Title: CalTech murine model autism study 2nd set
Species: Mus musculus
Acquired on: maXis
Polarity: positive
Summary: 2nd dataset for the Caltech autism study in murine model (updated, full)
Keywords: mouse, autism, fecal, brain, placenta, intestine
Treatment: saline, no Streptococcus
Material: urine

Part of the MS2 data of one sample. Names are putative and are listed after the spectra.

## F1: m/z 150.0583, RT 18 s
102.055;58 [C4H8NO2+ loss of CH4S] / 104.053;329 [C4H10NS+ loss of CH2O2] / 105.053;15 / 133.032;370 [C5H9O2S+ loss of NH3] / 150.058;999 [precursor]
## F2: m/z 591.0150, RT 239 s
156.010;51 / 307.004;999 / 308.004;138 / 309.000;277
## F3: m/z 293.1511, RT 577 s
86.875;59 / 143.046;999 [C8H8NaO+] / 144.051;150 / 161.056;405 [C8H10NaO2+] / 170.153;74 / 201.883;51 / 203.879;66 / 229.988;68 / 247.964;66 / 249.965;59 / 263.104;294 [C16H16NaO2+ loss of C2H6] / 268.796;53 / 270.915;61 / 293.151;74 [precursor]
## F4: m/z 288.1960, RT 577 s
83.019;58 / 91.051;56 / 117.959;56 / 119.085;999 [C9H11+] / 128.962;83 / 135.081;487 [C9H11O+] / 136.106;58 / 151.010;65 / 230.889;141 / 235.897;92 / 241.876;70 / 248.944;83 / 263.886;144 / 265.891;70
## F5: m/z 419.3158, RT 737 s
80.948;336 / 85.100;693 [C6H13+] / 89.063;164 / 127.149;831 [C9H19+] / 149.023;999 [C8H5O3+] / 167.014;159 / 167.034;177 [C8H7O4+] / 169.041;155 / 190.899;121 / 220.870;151 / 293.169;220 / 316.923;121 / 334.821;129 / 358.890;121

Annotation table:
F1 (150.0583): C5H11NO2S, seen as [M+H]+; assigned to Methionine, CSCCC(N)C(=O)O. Likely class: Carboxylic acids and derivatives. Estimated probability 0.91.
Structure candidates for C5H11NO2S [M+H]+, most likely first: Methionine, CSCCC(N)C(=O)O 0.91; other 0.09
F2 (591.0150): The ion is C20H18Cl2N8NaO4S2+. Likely class: Benzene and substituted derivatives.
F3 (293.1511): The ion is C18H22NaO2+. This ion alone may not settle the call.
F4 (288.1960): The ion is C18H26NO2+.
F5 (419.3158): The ion is C26H43O4+. Likely class: Benzene and substituted derivatives.
Structure candidates for C26H42O4 [M+H]+, most likely first: Diisononyl phthalate, CC(C)CCCCCCOC(=O)c1ccccc1C(=O)OCCCCCCC(C)C 0.10; bis(4,6-dimethylheptan-2-yl) benzene-1,2-dicarboxylate, CC(C)CC(C)CC(C)OC(=O)c1ccccc1C(=O)OC(C)CC(C)CC(C)C 0.07; Octyl decyl phthalate, CCCCCCCCCCOC(=O)c1ccccc1C(=O)OCCCCCCCC 0.05; Bis(3,5,5-trimethylhexyl) phthalate, CC(CCOC(=O)c1ccccc1C(=O)OCCC(C)CC(C)(C)C)CC(C)(C)C 0.05; bis(3,4,4-trimethylhexyl) benzene-1,2-dicarboxylate, CCC(C)(C)C(C)CCOC(=O)c1ccccc1C(=O)OCCC(C)C(C)(C)CC 0.03; other 0.70
